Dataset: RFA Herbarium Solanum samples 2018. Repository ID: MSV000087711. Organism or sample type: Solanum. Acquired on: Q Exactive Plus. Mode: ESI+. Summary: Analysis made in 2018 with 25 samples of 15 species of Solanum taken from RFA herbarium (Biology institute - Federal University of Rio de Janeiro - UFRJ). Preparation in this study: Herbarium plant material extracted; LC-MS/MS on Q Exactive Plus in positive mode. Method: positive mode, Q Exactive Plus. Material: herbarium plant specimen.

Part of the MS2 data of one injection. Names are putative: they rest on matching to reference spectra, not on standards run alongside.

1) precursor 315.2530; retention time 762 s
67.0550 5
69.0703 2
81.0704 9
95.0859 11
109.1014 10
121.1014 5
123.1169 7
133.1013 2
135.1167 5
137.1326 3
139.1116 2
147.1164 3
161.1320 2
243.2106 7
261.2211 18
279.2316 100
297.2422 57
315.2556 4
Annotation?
The ion is C18H35O4+. (p = 1.00).
Annotated peaks: 67.0550: C5H7+; 81.0704: C6H9+; 95.0859: C7H11+; 109.1014: C8H13+; 121.1014: C9H13+ (C9H22O4 lost); 123.1169: C9H15+ (C9H20O4 lost); 135.1167: C10H15+ (C8H20O4 lost); 243.2106: C18H27+ (H8O4 lost); 261.2211: C18H29O+ (3 H2O lost); 279.2316: C18H31O2+ (2 H2O lost); 297.2422: C18H33O3+ (H2O lost); 315.2556: C18H35O4+ (precursor)

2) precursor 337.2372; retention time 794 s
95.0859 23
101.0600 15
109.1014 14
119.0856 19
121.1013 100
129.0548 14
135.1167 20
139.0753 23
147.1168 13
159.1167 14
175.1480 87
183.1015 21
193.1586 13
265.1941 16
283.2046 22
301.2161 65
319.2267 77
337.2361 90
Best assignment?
The ion is C20H33O4+. (p = 1.00).
Annotated peaks: 95.0859: C7H11+; 101.0600: C5H9O2+; 109.1014: C8H13+; 119.0856: C9H11+; 121.1013: C9H13+; 129.0548: C6H9O3+; 135.1167: C10H15+; 139.0753: C8H11O2+ (C12H22O2 lost); 147.1168: C11H15+ (C9H18O4 lost); 159.1167: C12H15+ (C8H18O4 lost); 175.1480: C13H19+ (C7H14O4 lost); 183.1015: C10H15O3+ (C10H18O lost); 193.1586: C13H21O+ (C7H12O3 lost); 301.2161: C20H29O2+ (2 H2O lost); 319.2267: C20H31O3+ (H2O lost); 337.2361: C20H33O4+ (precursor)

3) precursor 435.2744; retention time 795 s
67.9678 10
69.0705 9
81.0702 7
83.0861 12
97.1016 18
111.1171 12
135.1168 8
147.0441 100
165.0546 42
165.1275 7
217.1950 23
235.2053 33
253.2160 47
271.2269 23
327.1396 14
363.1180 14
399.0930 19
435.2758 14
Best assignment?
Ion C25H39O6+, likely [M+H]+ of C25H38O6; structure open. (p = 0.97).
Annotated peaks: 69.0705: C5H9+; 81.0702: C6H9+; 83.0861: C6H11+; 97.1016: C7H13+; 111.1171: C8H15+; 135.1168: C10H15+; 147.0441: C9H7O2+; 165.0546: C9H9O3+; 165.1275: C11H17O+; 217.1950: C16H25+; 235.2053: C16H27O+; 253.2160: C16H29O2+ (C9H10O4 lost); 271.2269: C16H31O3+ (C9H8O3 lost); 435.2758: C25H39O6+ (precursor)

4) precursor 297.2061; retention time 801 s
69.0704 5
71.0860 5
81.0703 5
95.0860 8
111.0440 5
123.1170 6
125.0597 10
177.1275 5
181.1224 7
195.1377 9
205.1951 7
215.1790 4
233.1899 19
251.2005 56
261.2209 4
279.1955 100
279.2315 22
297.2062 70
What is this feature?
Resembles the [M+H]+ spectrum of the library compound (CC(C(=O)O)=C1CCC2(C)CCC(O)C(C)C2C1=O, m/z 267.1591); the precursor differs by +C2H6. That gives C17H28O4 ([M+H]+). The formula is firmer than the structure.
Annotated peaks: 69.0704: C5H9+; 81.0703: C6H9+; 95.0860: C7H11+; 123.1170: C9H15+ (C8H14O4 lost); 177.1275: C12H17O+ (C5H12O3 lost); 205.1951: C15H25+ (C2H4O4 lost); 215.1790: C16H23+ (CH6O4 lost); 233.1899: C16H25O+ (CH2O2 + H2O lost); 251.2005: C16H27O2+ (CH2O2 lost); 279.1955: C17H27O3+ (H2O lost); 297.2062: C17H29O4+ (precursor)

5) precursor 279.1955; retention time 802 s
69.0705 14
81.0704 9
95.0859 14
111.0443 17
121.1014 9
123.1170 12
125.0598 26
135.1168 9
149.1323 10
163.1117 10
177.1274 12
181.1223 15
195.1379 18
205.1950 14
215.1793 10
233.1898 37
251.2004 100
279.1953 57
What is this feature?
The ion is C17H27O3+. (p = 0.96).
Annotated peaks: 69.0705: C5H9+; 81.0704: C6H9+ (C11H18O3 lost); 95.0859: C7H11+ (C10H16O3 lost); 111.0443: C6H7O2+ (C11H20O lost); 121.1014: C9H13+ (C8H14O3 lost); 123.1170: C9H15+ (C8H12O3 lost); 125.0598: C7H9O2+ (C10H18O lost); 135.1168: C10H15+ (C7H12O3 lost); 149.1323: C11H17+ (C6H10O3 lost); 163.1117: C11H15O+ (C6H12O2 lost); 177.1274: C12H17O+ (C5H10O2 lost); 181.1223: C11H17O2+ (C6H10O lost); 195.1379: C12H19O2+ (C5H8O lost); 205.1950: C15H25+ (C2H2O3 lost); 215.1793: C16H23+ (CH2O2 + H2O lost); 233.1898: C16H25O+ (CH2O2 lost); 251.2004: C16H27O2+ (CO lost); 279.1953: C17H27O3+ (precursor)

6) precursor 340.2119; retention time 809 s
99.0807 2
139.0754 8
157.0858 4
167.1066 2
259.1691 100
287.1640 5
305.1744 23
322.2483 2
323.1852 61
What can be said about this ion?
Ion C18H30NO5+, likely [M+NH4]+ of C18H26O5; structure open. (p = 0.93).
Annotated peaks: 139.0754: C8H11O2+; 259.1691: C17H23O2+ (CH7NO3 lost); 287.1640: C18H23O3+ (2 H2O + NH3 lost); 305.1744: C18H25O4+ (H2O + NH3 lost); 323.1852: C18H27O5+ (NH3 lost)

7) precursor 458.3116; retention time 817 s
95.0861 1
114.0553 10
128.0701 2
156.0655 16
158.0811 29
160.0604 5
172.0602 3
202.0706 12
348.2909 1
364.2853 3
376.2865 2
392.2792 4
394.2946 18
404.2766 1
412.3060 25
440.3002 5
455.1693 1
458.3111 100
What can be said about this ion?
The ion is C24H44NO7+. (p = 0.98).
Annotated peaks: 95.0861: C7H11+; 114.0553: C5H8NO2+; 128.0701: C6H10NO2+; 156.0655: C7H10NO3+; 158.0811: C7H12NO3+; 160.0604: C6H10NO4+; 172.0602: C7H10NO4+; 202.0706: C8H12NO5+; 348.2909: C22H38NO2+ (C2H6O5 lost); 364.2853: C22H38NO3+ (C2H6O4 lost); 392.2792: C23H38NO4+ (CH6O3 lost); 394.2946: C23H40NO4+ (CH2O2 + H2O lost); 412.3060: C23H42NO5+ (CH2O2 lost); 440.3002: C24H42NO6+ (H2O lost); 458.3111: C24H44NO7+ (precursor)

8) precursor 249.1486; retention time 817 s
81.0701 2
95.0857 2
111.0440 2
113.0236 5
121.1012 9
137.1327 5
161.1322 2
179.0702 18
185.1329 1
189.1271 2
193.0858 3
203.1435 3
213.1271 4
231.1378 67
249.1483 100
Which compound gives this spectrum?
Ion C15H21O3+, likely [M+H]+ of C15H20O3; structure open. (p = 0.76).
Annotated peaks: 113.0236: C5H5O3+ (C10H16 lost); 121.1012: C9H13+ (C6H8O3 lost); 137.1327: C10H17+ (C5H4O3 lost); 179.0702: C10H11O3+ (C5H10 lost); 193.0858: C11H13O3+ (C4H8 lost); 203.1435: C14H19O+ (CH2O2 lost); 213.1271: C15H17O+ (2 H2O lost); 231.1378: C15H19O2+ (H2O lost); 249.1483: C15H21O3+ (precursor)

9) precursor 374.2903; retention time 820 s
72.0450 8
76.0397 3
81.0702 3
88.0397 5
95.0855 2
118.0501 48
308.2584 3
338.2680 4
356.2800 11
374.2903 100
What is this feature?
Ion C20H40NO5+, likely [M+H]+ of C20H39NO5; structure open. (p = 0.88).
Annotated peaks: 72.0450: C3H6NO+; 76.0397: C2H6NO2+; 81.0702: C6H9+; 88.0397: C3H6NO2+; 95.0855: C7H11+; 118.0501: C4H8NO3+; 308.2584: C19H34NO2+ (CH6O3 lost); 356.2800: C20H38NO4+ (H2O lost); 374.2903: C20H40NO5+ (precursor)

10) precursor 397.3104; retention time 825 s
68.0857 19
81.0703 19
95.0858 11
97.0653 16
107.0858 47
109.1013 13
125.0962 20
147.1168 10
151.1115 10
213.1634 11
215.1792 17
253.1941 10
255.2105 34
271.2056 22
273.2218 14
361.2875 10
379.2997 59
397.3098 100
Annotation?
The ion is C27H41O2+. Class: Steroids and steroid derivatives. (p = 1.00).
Annotated peaks: 81.0703: C6H9+; 95.0858: C7H11+; 97.0653: C6H9O+; 107.0858: C8H11+; 109.1013: C8H13+; 125.0962: C8H13O+; 147.1168: C11H15+; 151.1115: C10H15O+; 213.1634: C16H21+ (C11H20O2 lost); 215.1792: C16H23+ (C11H18O2 lost); 255.2105: C19H27+ (C8H14O2 lost); 271.2056: C19H27O+ (C8H14O lost); 273.2218: C19H29O+ (C8H12O lost); 379.2997: C27H39O+ (H2O lost); 397.3098: C27H41O2+ (precursor)

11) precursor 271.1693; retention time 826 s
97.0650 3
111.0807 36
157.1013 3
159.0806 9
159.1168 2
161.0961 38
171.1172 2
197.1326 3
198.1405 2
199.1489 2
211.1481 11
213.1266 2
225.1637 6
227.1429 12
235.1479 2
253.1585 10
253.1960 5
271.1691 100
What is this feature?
The ion is C18H23O2+. (p = 1.00).
Annotated peaks: 97.0650: C6H9O+ (C12H14O lost); 111.0807: C7H11O+ (C11H12O lost); 157.1013: C12H13+ (C6H10O2 lost); 159.0806: C11H11O+ (C7H12O lost); 159.1168: C12H15+ (C6H8O2 lost); 161.0961: C11H13O+ (C7H10O lost); 171.1172: C13H15+ (C5H8O2 lost); 197.1326: C15H17+ (C3H6O2 lost); 199.1489: C15H19+ (C3H4O2 lost); 211.1481: C16H19+ (C2H4O2 lost); 213.1266: C15H17O+ (C3H6O lost); 225.1637: C17H21+ (CH2O2 lost); 227.1429: C16H19O+ (C2H4O lost); 235.1479: C18H19+ (2 H2O lost); 253.1585: C18H21O+ (H2O lost); 271.1691: C18H23O2+ (precursor)

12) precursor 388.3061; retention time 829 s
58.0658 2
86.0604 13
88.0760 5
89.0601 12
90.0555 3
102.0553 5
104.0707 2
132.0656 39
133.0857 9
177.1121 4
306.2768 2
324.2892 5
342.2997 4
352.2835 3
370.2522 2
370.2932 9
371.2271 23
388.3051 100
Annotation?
The ion is C21H42NO5+. (p = 0.96).
Annotated peaks: 58.0658: C3H8N+; 86.0604: C4H8NO+; 88.0760: C4H10NO+; 90.0555: C3H8NO2+; 102.0553: C4H8NO2+; 104.0707: C4H10NO2+; 132.0656: C5H10NO3+; 324.2892: C20H38NO2+ (CH2O2 + H2O lost); 342.2997: C20H40NO3+ (CH2O2 lost); 388.3051: C21H42NO5+ (precursor)

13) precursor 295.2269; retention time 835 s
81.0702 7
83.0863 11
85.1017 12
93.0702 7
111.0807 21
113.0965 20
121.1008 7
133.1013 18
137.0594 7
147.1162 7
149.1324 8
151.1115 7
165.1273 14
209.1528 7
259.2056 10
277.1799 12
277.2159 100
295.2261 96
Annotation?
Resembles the [M+H-2H2O]+ spectrum of FA 18:2;O3 (m/z 293.2111); the precursor differs by +H2. Ion formula C18H31O3+. The formula is firmer than the structure.
Annotated peaks: 81.0702: C6H9+; 83.0863: C6H11+; 85.1017: C6H13+; 93.0702: C7H9+; 111.0807: C7H11O+ (C11H20O2 lost); 121.1008: C9H13+ (C9H18O3 lost); 133.1013: C10H13+ (C8H18O3 lost); 147.1162: C11H15+ (C7H16O3 lost); 149.1324: C11H17+ (C7H14O3 lost); 151.1115: C10H15O+ (C8H16O2 lost); 165.1273: C11H17O+ (C7H14O2 lost); 259.2056: C18H27O+ (2 H2O lost); 277.2159: C18H29O2+ (H2O lost); 295.2261: C18H31O3+ (precursor)

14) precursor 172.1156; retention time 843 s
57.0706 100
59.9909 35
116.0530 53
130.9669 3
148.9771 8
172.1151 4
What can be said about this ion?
Ion C9H18NS+, likely [M+H]+ of C9H17NS; structure open. (p = 0.99).
Annotated peaks: 57.0706: C4H9+ (C5H9NS lost); 59.9909: CH2NS+ (C8H16 lost); 116.0530: C5H10NS+ (C4H8 lost); 172.1151: C9H18NS+ (precursor)
Ranked candidates for C9H17NS [M+H]+: 1-isothiocyanato-2,4,4-trimethylpentane, CC(CN=C=S)CC(C)(C)C: 0.12; 1-isothiocyanatooctane, CCCCCCCCN=C=S: 0.11; CC(C)CCCCCN=C=S (in silico): 0.09; 1-isothiocyanato-2-methylheptane, CCCCCC(C)CN=C=S: 0.03; none of these: 0.65

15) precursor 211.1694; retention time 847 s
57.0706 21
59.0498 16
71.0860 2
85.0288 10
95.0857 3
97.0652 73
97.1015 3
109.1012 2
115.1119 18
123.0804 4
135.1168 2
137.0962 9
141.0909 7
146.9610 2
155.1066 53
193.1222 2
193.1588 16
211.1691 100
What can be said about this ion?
The ion is C13H23O2+. Class: Organooxygen compounds. (p = 0.99).
Annotated peaks: 57.0706: C4H9+ (C9H14O2 lost); 59.0498: C3H7O+ (C10H16O lost); 85.0288: C4H5O2+ (C9H18 lost); 97.0652: C6H9O+ (C7H14O lost); 97.1015: C7H13+ (C6H10O2 lost); 115.1119: C7H15O+ (C6H8O lost); 123.0804: C8H11O+ (C5H12O lost); 137.0962: C9H13O+ (C4H10O lost); 141.0909: C8H13O2+ (C5H10 lost); 155.1066: C9H15O2+ (C4H8 lost); 193.1588: C13H21O+ (H2O lost); 211.1691: C13H23O2+ (precursor)

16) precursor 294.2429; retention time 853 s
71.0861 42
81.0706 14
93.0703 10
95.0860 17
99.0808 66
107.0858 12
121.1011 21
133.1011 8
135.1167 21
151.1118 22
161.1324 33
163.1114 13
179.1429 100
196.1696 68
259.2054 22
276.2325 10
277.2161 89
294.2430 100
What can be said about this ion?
The ion is C18H32NO2+. (p = 0.99).
Annotated peaks: 71.0861: C5H11+; 81.0706: C6H9+; 93.0703: C7H9+; 95.0860: C7H11+ (C11H21NO2 lost); 99.0808: C6H11O+ (C12H21NO lost); 107.0858: C8H11+ (C10H21NO2 lost); 121.1011: C9H13+ (C9H19NO2 lost); 133.1011: C10H13+ (C8H19NO2 lost); 135.1167: C10H15+ (C8H17NO2 lost); 151.1118: C10H15O+ (C8H17NO lost); 161.1324: C12H17+ (C6H15NO2 lost); 163.1114: C11H15O+ (C7H17NO lost); 179.1429: C12H19O+ (C6H13NO lost); 196.1696: C12H22NO+ (C6H10O lost); 259.2054: C18H27O+ (H2O + NH3 lost); 276.2325: C18H30NO+ (H2O lost); 277.2161: C18H29O2+ (NH3 lost); 294.2430: C18H32NO2+ (precursor)

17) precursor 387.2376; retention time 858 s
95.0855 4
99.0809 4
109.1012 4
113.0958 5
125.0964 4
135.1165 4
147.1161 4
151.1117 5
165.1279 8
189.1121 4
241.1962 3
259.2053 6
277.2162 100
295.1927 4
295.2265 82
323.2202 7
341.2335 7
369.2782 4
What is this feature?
Ion C20H35O7+, likely [M+H]+ of C20H34O7; structure open. (p = 0.76).
Annotated peaks: 95.0855: C7H11+; 99.0809: C6H11O+; 113.0958: C7H13O+; 135.1165: C10H15+; 147.1161: C11H15+; 151.1117: C10H15O+; 165.1279: C11H17O+; 189.1121: C9H17O4+ (C11H18O3 lost); 259.2053: C18H27O+ (C2H8O6 lost); 277.2162: C18H29O2+ (C2H6O5 lost); 295.2265: C18H31O3+ (C2H4O4 lost)

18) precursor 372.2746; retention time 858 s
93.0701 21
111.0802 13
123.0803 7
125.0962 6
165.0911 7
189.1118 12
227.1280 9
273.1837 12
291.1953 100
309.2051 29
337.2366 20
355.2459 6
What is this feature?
The ion is C20H38NO5+. Class: Fatty Acyls. (p = 1.00).
Annotated peaks: 93.0701: C7H9+; 111.0802: C7H11O+; 123.0803: C8H11O+; 125.0962: C8H13O+; 165.0911: C10H13O2+; 189.1118: C9H17O4+ (C11H21NO lost); 227.1280: C12H19O4+ (C8H19NO lost); 291.1953: C18H27O3+ (C2H11NO2 lost); 337.2366: C20H33O4+ (H2O + NH3 lost)

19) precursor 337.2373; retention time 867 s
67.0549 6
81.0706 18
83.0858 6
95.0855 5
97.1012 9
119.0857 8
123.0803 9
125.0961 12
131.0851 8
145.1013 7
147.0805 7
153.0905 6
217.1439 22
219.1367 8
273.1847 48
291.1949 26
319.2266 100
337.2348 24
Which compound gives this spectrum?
The ion is C20H33O4+. (p = 1.00).
Annotated peaks: 67.0549: C5H7+; 81.0706: C6H9+; 83.0858: C6H11+; 95.0855: C7H11+; 97.1012: C7H13+; 119.0857: C9H11+; 123.0803: C8H11O+; 125.0961: C8H13O+; 131.0851: C10H11+; 145.1013: C11H13+ (C9H20O4 lost); 147.0805: C10H11O+ (C10H22O3 lost); 153.0905: C9H13O2+ (C11H20O2 lost); 217.1439: C11H21O4+ (C9H12 lost); 273.1847: C18H25O2+ (C2H8O2 lost); 291.1949: C18H27O3+ (C2H6O lost); 319.2266: C20H31O3+ (H2O lost); 337.2348: C20H33O4+ (precursor)

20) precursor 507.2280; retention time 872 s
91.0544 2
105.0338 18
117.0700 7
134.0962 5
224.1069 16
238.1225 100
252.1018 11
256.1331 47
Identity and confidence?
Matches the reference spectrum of Asperphenamate. Formula C32H30N2O4, ion [M+H]+, structure c1cccc(C(=O)NC(Cc2ccccc2)C(=O)OCC(Cc2ccccc2)NC(=O)c2ccccc2)c1. Compound class: Organic acids and derivatives / Carboxylic acids and derivatives.
Annotated peaks: 105.0338: C7H5O+ benzoyl; 117.0700: C9H9+; 134.0962: C9H12N+; 224.1069: C15H14NO+ (*C(Cc1ccccc1)NC(=O)c1ccccc1); 238.1225: C16H16NO+ (*CC(Cc1ccccc1)NC(=O)c1ccccc1); 252.1018: C16H14NO2+; 256.1331: C16H18NO2+

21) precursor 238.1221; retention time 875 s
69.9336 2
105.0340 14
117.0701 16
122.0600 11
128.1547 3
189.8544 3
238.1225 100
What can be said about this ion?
The ion is C16H16NO+. Possibly formed in the source. (p = 0.93).
Annotated peaks: 105.0340: C7H5O+ (C9H11N lost); 117.0701: C9H9+ (C7H7NO lost); 122.0600: C7H8NO+ (C9H8 lost); 238.1225: C16H16NO+ (precursor)

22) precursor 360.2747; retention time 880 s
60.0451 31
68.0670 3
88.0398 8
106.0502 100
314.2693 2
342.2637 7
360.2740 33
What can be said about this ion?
Ion C19H38NO5+, likely [M+H]+ of C19H37NO5; structure open. Class: Carboxylic acids and derivatives. (p = 0.98).
Annotated peaks: 60.0451: C2H6NO+; 88.0398: C3H6NO2+; 106.0502: C3H8NO3+; 342.2637: C19H36NO4+ (H2O lost); 360.2740: C19H38NO5+ (precursor)
Ranked candidates for C19H37NO5 [M+H]+: O=C(CCCCCCCCCCCCCCCO)NC(CO)C(=O)O (in silico): 0.10; 3-hydroxyhexadecanoyl serine, CCCCCCCCCCCCCC(O)CC(=O)NC(CO)C(=O)O (in silico): 0.04; none of these: 0.86

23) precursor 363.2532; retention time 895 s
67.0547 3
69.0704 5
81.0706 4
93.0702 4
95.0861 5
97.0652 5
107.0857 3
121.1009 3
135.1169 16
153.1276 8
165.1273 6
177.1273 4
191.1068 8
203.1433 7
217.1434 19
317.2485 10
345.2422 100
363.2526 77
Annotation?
The ion is C22H35O4+. Class: Organooxygen compounds. (p = 1.00).
Annotated peaks: 69.0704: C5H9+; 81.0706: C6H9+; 95.0861: C7H11+; 97.0652: C6H9O+; 135.1169: C10H15+; 153.1276: C10H17O+; 165.1273: C11H17O+ (C11H18O3 lost); 177.1273: C12H17O+ (C10H18O3 lost); 191.1068: C12H15O2+ (C10H20O2 lost); 203.1433: C14H19O+ (C8H16O3 lost); 217.1434: C11H21O4+ (C11H14 lost); 317.2485: C21H33O2+ (CH2O2 lost); 345.2422: C22H33O3+ (H2O lost); 363.2526: C22H35O4+ (precursor)

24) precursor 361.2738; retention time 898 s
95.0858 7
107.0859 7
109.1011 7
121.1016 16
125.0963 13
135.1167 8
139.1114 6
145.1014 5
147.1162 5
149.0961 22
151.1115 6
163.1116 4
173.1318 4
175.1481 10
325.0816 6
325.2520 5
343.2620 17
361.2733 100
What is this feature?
The ion is C23H37O3+. (p = 0.99).
Annotated peaks: 95.0858: C7H11+; 107.0859: C8H11+; 109.1011: C8H13+; 121.1016: C9H13+; 125.0963: C8H13O+; 135.1167: C10H15+; 139.1114: C9H15O+; 145.1014: C11H13+; 147.1162: C11H15+; 149.0961: C10H13O+; 151.1115: C10H15O+; 163.1116: C11H15O+ (C12H22O2 lost); 173.1318: C13H17+ (C10H20O3 lost); 175.1481: C13H19+ (C10H18O3 lost); 325.2520: C23H33O+ (2 H2O lost); 361.2733: C23H37O3+ (precursor)

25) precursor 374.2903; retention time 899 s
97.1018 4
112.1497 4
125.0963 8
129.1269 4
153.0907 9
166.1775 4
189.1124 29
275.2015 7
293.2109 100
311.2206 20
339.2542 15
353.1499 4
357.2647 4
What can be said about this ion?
The ion is C20H40NO5+. (p = 0.99).
Annotated peaks: 97.1018: C7H13+; 125.0963: C8H13O+; 129.1269: C8H17O+; 153.0907: C9H13O2+; 189.1124: C9H17O4+ (C11H23NO lost); 275.2015: C18H27O2+ (C2H13NO3 lost); 293.2109: C18H29O3+ (C2H11NO2 lost); 339.2542: C20H35O4+ (H2O + NH3 lost); 357.2647: C20H37O5+ (NH3 lost)

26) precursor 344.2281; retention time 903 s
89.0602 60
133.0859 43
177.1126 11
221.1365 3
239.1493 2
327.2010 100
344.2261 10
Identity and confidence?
C14H30O8, seen as [M+NH4]+; assigned to heptaethylene glycol, OCCOCCOCCOCCOCCOCCOCCO. Class: Organooxygen compounds. (p = 0.94).
Annotated peaks: 89.0602: C4H9O2+ (*CCOCCO); 133.0859: C6H13O3+ (*CCOCCOCCO); 177.1126: C8H17O4+ (*CCOCCOCCOCCO); 327.2010: C14H31O8+ (NH3 lost); 344.2261: C14H34NO8+ (precursor)
Ranked candidates for C14H30O8 [M+NH4]+: heptaethylene glycol, OCCOCCOCCOCCOCCOCCOCCO: 0.94; none of these: 0.06

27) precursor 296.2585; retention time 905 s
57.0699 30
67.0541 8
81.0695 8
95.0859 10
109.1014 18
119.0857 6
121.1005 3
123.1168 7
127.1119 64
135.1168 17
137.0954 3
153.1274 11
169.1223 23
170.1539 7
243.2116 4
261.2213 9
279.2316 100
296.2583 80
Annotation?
The ion is C18H34NO2+. (p = 0.99).
Annotated peaks: 57.0699: C4H9+; 67.0541: C5H7+; 81.0695: C6H9+; 95.0859: C7H11+; 109.1014: C8H13+ (C10H21NO2 lost); 119.0857: C9H11+ (C9H23NO2 lost); 123.1168: C9H15+ (C9H19NO2 lost); 127.1119: C8H15O+ (C10H19NO lost); 135.1168: C10H15+ (C8H19NO2 lost); 153.1274: C10H17O+ (C8H17NO lost); 169.1223: C10H17O2+ (C8H17N lost); 170.1539: C10H20NO+ (C8H14O lost); 261.2213: C18H29O+ (H2O + NH3 lost); 279.2316: C18H31O2+ (NH3 lost); 296.2583: C18H34NO2+ (precursor)

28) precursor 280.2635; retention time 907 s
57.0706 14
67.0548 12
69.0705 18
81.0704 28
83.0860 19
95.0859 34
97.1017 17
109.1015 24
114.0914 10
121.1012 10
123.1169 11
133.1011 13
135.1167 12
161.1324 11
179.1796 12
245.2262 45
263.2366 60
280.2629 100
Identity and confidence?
The ion is C18H34NO+. (p = 0.97).
Annotated peaks: 57.0706: C4H9+; 67.0548: C5H7+; 69.0705: C5H9+; 81.0704: C6H9+ (C12H25NO lost); 83.0860: C6H11+ (C12H23NO lost); 95.0859: C7H11+ (C11H23NO lost); 97.1017: C7H13+ (C11H21NO lost); 109.1015: C8H13+ (C10H21NO lost); 114.0914: C6H12NO+ (C12H22 lost); 121.1012: C9H13+ (C9H21NO lost); 123.1169: C9H15+ (C9H19NO lost); 133.1011: C10H13+ (C8H21NO lost); 135.1167: C10H15+ (C8H19NO lost); 179.1796: C13H23+ (C5H11NO lost); 245.2262: C18H29+ (H2O + NH3 lost); 263.2366: C18H31O+ (NH3 lost); 280.2629: C18H34NO+ (precursor)

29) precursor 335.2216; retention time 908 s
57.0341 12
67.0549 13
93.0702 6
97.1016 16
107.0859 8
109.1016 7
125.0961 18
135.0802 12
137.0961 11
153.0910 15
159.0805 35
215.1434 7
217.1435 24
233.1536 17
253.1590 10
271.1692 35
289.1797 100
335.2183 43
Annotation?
The ion is C20H31O4+. (p = 0.99).
Annotated peaks: 57.0341: C3H5O+; 67.0549: C5H7+; 93.0702: C7H9+; 97.1016: C7H13+; 107.0859: C8H11+; 109.1016: C8H13+; 125.0961: C8H13O+; 135.0802: C9H11O+; 137.0961: C9H13O+ (C11H18O3 lost); 153.0910: C9H13O2+ (C11H18O2 lost); 159.0805: C11H11O+ (C9H20O3 lost); 215.1434: C15H19O+ (C5H12O3 lost); 217.1435: C11H21O4+ (C9H10 lost); 233.1536: C15H21O2+ (C5H10O2 lost); 253.1590: C18H21O+ (C2H10O3 lost); 271.1692: C18H23O2+ (C2H8O2 lost); 289.1797: C18H25O3+ (C2H6O lost); 335.2183: C20H31O4+ (precursor)
